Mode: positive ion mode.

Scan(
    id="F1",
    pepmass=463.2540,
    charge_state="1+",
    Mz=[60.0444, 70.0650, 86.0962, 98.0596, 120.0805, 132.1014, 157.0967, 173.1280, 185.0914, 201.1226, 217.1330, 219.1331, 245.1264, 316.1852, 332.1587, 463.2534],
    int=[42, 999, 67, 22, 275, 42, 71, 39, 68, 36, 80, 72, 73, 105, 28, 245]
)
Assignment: C23H35N4O6+; most likely C23H34N4O6 as [M+H]+. No structure assigned. Class: Polypeptides. Estimated probability 1.00. Retention 4.4 min.
Annotated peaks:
  60.0444 C2H6NO+
  70.0650 C4H8N+
  86.0962 C5H12N+
  120.0805 C8H10N+
  132.1014 C6H14NO2+
  157.0967 C7H13N2O2+
  185.0914 C8H13N2O3+
  217.1330 C13H17N2O+
  219.1331 C9H19N2O4+
  316.1852 C14H26N3O5+ (C9H9NO lost)
  463.2534 precursor
Possible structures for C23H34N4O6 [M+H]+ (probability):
  0.19 CC(C)CC(NC(=O)C(CO)NC(=O)C1CCCN1C(=O)C(N)Cc1ccccc1)C(=O)O (in silico)
  0.04 CCC(C)C(NC(=O)C(CO)NC(=O)C1CCCN1C(=O)C(N)Cc1ccccc1)C(=O)O (in silico)
  0.77 other

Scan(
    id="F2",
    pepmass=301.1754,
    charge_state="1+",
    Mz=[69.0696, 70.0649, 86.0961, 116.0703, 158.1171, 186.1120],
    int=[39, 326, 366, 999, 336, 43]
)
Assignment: C14H25N2O5+; most likely C14H24N2O5 as [M+H]+. No structure assigned. Estimated probability 1.00. Retention 4.4 min.
Annotated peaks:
  70.0649 C4H8N+
  86.0961 C5H12N+
  116.0703 C5H10NO2+ (C9H15NO3 lost)
  158.1171 C8H16NO2+ (C6H9NO3 lost)
  186.1120 C9H16NO3+ (C5H9NO2 lost)
Possible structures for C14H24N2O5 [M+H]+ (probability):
  0.14 CCC(C)C(NC(=O)C(C)O)C(=O)N1CCCC1C(=O)O (in silico)
  0.86 other

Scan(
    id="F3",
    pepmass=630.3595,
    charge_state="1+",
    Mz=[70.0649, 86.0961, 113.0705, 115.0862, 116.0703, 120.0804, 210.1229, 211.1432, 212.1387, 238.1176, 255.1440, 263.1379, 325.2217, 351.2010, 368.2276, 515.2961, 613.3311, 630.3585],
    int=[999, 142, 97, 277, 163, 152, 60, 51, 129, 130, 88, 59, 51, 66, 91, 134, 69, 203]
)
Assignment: C31H48N7O7+; most likely C31H47N7O7 as [M+H]+. No structure assigned. Class: Polypeptides. Estimated probability 0.98. Retention 4.4 min.
Annotated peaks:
  70.0649 C4H8N+
  86.0961 C5H12N+
  113.0705 C5H9N2O+
  115.0862 C5H11N2O+
  116.0703 C5H10NO2+
  120.0804 C8H10N+
  210.1229 C10H16N3O2+
  211.1432 C11H19N2O2+
  212.1387 C10H18N3O2+
  238.1176 C11H16N3O3+
  263.1379 C14H19N2O3+
  351.2010 C17H27N4O4+
  368.2276 C17H30N5O4+
  515.2961 C26H39N6O5+ (C5H9NO2 lost)
  613.3311 C31H45N6O7+ (NH3 lost)
  630.3585 precursor

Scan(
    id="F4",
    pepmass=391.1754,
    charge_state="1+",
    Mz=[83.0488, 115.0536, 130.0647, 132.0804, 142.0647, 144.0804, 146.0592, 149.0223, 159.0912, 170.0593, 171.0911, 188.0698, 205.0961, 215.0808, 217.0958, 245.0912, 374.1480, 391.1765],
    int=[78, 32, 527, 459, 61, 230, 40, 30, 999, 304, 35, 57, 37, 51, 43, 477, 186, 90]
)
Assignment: Putatively H-trp-trp-oh (C22H22N4O3, [M+H]+): NC(Cc1c[nH]c2ccccc12)C(=O)NC(Cc1c[nH]c2ccccc12)C(=O)O. Retention 4.4 min.
Annotated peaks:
  115.0536 C9H7+
  130.0647 C9H8N+ indolylmethyl (quinolinium)
  132.0804 C9H10N+ from *Cc1c[nH]c2ccccc12
  142.0647 C10H8N+
  144.0804 C10H10N+
  146.0592 C9H8NO+
  159.0912 C10H11N2+ tryptophan immonium
  170.0593 C11H8NO+
  171.0911 C11H11N2+
  188.0698 C11H10NO2+ from *C(Cc1c[nH]c2ccccc12)C(=O)O
  205.0961 C11H13N2O2+ from *NC(Cc1c[nH]c2ccccc12)C(=O)O
  215.0808 C12H11N2O2+ (C10H12N2O lost)
  217.0958 C12H13N2O2+ (C10H10N2O lost)
  245.0912 C13H13N2O3+ (C9H10N2 lost)
  374.1480 C22H20N3O3+ (NH3 lost)
  391.1765 precursor

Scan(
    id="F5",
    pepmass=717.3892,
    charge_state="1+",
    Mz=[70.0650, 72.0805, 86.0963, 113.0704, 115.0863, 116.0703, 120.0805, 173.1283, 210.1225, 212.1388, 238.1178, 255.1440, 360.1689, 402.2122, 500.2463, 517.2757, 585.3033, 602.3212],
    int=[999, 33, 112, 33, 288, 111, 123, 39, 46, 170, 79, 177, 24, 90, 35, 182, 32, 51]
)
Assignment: C34H53N8O9+; most likely C34H52N8O9 as [M+H]+. No structure assigned. Class: Polypeptides. Estimated probability 0.99. Retention 4.4 min.
Annotated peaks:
  70.0650 C4H8N+
  86.0963 C5H12N+
  115.0863 C5H11N2O+
  116.0703 C5H10NO2+
  120.0805 C8H10N+
  210.1225 C10H16N3O2+
  212.1388 C10H18N3O2+
  238.1178 C11H16N3O3+
  517.2757 C25H37N6O6+

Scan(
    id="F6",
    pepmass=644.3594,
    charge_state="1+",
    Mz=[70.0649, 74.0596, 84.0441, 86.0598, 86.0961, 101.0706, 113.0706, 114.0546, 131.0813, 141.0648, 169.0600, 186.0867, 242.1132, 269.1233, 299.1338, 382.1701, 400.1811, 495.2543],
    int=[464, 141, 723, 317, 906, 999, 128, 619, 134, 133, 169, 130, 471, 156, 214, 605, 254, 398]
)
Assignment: C28H50N7O10+; most likely C28H49N7O10 as [M+H]+. No structure assigned. Class: Carboxylic acids and derivatives. Estimated probability 0.98. Retention 4.5 min.
Annotated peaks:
  70.0649 C4H8N+
  74.0596 C3H8NO+
  84.0441 C4H6NO+
  86.0598 C4H8NO+
  86.0961 C5H12N+
  101.0706 C4H9N2O+
  113.0706 C5H9N2O+
  114.0546 C5H8NO2+
  131.0813 C5H11N2O2+
  141.0648 C6H9N2O2+
  169.0600 C7H9N2O3+
  186.0867 C7H12N3O3+
  400.1811 C16H26N5O7+
  495.2543 C22H35N6O7+ (C6H15NO3 lost)

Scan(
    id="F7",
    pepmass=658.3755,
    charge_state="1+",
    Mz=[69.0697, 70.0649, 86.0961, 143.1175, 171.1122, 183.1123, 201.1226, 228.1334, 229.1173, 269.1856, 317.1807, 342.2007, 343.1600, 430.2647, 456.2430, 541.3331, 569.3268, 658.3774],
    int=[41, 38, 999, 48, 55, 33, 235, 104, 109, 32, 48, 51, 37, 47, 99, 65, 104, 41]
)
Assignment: C29H52N7O10+; most likely C29H51N7O10 as [M+H]+. No structure assigned. Estimated probability 0.99. Retention 4.5 min.
Annotated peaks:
  69.0697 C5H9+
  86.0961 C5H12N+
  143.1175 C7H15N2O+
  171.1122 C8H15N2O2+
  201.1226 C9H17N2O3+
  228.1334 C10H18N3O3+
  229.1173 C10H17N2O4+
  317.1807 C13H25N4O5+
  342.2007 C16H28N3O5+
  456.2430 C20H34N5O7+
  541.3331 C25H45N6O7+ (C4H7NO3 lost)
  569.3268 C26H45N6O8+ (C3H7NO2 lost)
  658.3774 precursor

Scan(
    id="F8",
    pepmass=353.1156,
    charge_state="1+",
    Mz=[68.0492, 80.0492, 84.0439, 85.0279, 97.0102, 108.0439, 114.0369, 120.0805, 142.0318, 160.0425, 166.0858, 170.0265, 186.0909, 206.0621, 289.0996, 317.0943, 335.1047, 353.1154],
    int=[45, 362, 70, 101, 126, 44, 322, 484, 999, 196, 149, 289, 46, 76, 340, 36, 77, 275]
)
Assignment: The ion is C16H21N2O5S+. Class: Carboxylic acids and derivatives. Estimated probability 0.95. Retention 4.5 min.
Annotated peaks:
  68.0492 C4H6N+
  80.0492 C5H6N+
  84.0439 C4H6NO+
  85.0279 C4H5O2+
  97.0102 C5H5S+
  108.0439 C6H6NO+
  114.0369 C5H8NS+
  120.0805 C8H10N+
  142.0318 C6H8NOS+
  160.0425 C6H10NO2S+ (C10H11NO3 lost)
  166.0858 C9H12NO2+ (C7H9NO3S lost)
  170.0265 C7H8NO2S+ (C9H13NO3 lost)
  186.0909 C12H12NO+ (C4H9NO4S lost)
  206.0621 C11H12NOS+ (C5H9NO4 lost)
  289.0996 C15H17N2O2S+ (CH2O2 + H2O lost)
  335.1047 C16H19N2O4S+ (H2O lost)
  353.1154 precursor
Possible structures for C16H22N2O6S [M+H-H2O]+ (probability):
  0.13 O=C(O)CCC(O)NC(CS)C(=O)NC(Cc1ccccc1)C(=O)O (in silico)
  0.87 other

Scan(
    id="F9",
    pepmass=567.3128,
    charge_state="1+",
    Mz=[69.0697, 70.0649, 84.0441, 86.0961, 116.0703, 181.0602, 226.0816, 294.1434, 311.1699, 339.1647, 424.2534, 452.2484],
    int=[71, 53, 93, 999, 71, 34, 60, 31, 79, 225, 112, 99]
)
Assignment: C26H43N6O8+; most likely C26H42N6O8 as [M+H]+. No structure assigned. Estimated probability 0.95. Retention 4.5 min.
Annotated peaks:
  69.0697 C5H9+
  70.0649 C4H8N+
  84.0441 C4H6NO+
  86.0961 C5H12N+
  116.0703 C5H10NO2+
  226.0816 C9H12N3O4+
  339.1647 C15H23N4O5+
  424.2534 C20H34N5O5+ (C6H9NO3 lost)
  452.2484 C21H34N5O6+ (C5H9NO2 lost)
Possible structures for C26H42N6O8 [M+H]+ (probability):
  0.14 CCC(C)C(NC(=O)C(CC(N)=O)NC(=O)C1CCC(=O)N1)C(=O)NC(C(=O)N1CCCC1C(=O)O)C(C)CC (in silico)
  0.86 other

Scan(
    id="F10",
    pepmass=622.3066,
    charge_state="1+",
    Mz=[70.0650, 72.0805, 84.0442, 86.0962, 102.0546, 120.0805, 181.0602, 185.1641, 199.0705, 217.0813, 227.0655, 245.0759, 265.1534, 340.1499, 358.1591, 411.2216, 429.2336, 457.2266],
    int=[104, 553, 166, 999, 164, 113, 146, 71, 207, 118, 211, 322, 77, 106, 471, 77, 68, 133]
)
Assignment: C29H44N5O10+; most likely C29H43N5O10 as [M+H]+. No structure assigned. Estimated probability 1.00. Retention 4.5 min.
Annotated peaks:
  70.0650 C4H8N+
  72.0805 C4H10N+
  84.0442 C4H6NO+
  86.0962 C5H12N+
  102.0546 C4H8NO2+
  120.0805 C8H10N+
  181.0602 C8H9N2O3+
  185.1641 C10H21N2O+
  199.0705 C8H11N2O4+
  217.0813 C8H13N2O5+
  227.0655 C9H11N2O5+
  245.0759 C9H13N2O6+
  265.1534 C14H21N2O3+
  340.1499 C15H22N3O6+
  358.1591 C15H24N3O7+
  429.2336 C19H33N4O7+ (C10H11NO3 lost)
  457.2266 C20H33N4O8+ (C9H11NO2 lost)
Possible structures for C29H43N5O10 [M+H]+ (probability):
  0.15 CC(C)CC(NC(=O)C(CC(=O)O)NC(=O)C(N)CCC(=O)O)C(=O)NC(C(=O)NC(Cc1ccccc1)C(=O)O)C(C)C (in silico)
  0.06 CCC(C)C(NC(=O)C(CC(=O)O)NC(=O)C(N)CCC(=O)O)C(=O)NC(C(=O)NC(Cc1ccccc1)C(=O)O)C(C)C (in silico)
  0.79 other

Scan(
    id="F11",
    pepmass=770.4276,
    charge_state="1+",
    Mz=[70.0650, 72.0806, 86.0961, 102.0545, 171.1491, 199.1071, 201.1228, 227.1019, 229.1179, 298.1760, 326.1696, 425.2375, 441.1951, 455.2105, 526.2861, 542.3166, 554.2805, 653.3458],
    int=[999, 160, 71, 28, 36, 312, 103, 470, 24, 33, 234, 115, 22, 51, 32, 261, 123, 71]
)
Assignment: C35H60N7O12+; most likely C35H59N7O12 as [M+H]+. No structure assigned. Estimated probability 0.95. Retention 4.5 min.
Annotated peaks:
  70.0650 C4H8N+
  72.0806 C4H10N+
  86.0961 C5H12N+
  199.1071 C9H15N2O3+
  201.1228 C9H17N2O3+
  227.1019 C10H15N2O4+
  326.1696 C15H24N3O5+
  554.2805 C25H40N5O9+
  653.3458 C30H49N6O10+ (C5H11NO2 lost)

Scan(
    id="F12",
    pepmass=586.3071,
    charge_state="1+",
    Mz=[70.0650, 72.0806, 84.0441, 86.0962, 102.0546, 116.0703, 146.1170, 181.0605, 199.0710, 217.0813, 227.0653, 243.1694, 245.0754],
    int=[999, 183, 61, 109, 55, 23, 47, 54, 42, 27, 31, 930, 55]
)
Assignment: The ion is C26H44N5O10+. Class: Polypeptides. Estimated probability 0.98. Retention 4.5 min.
Annotated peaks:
  70.0650 C4H8N+
  72.0806 C4H10N+
  84.0441 C4H6NO+
  86.0962 C5H12N+
  102.0546 C4H8NO2+
  146.1170 C7H16NO2+
  181.0605 C8H9N2O3+
  199.0710 C8H11N2O4+
  243.1694 C12H23N2O3+
  245.0754 C9H13N2O6+

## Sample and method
Sample origin: Homo sapiens
MS platform: Q Exactive
Run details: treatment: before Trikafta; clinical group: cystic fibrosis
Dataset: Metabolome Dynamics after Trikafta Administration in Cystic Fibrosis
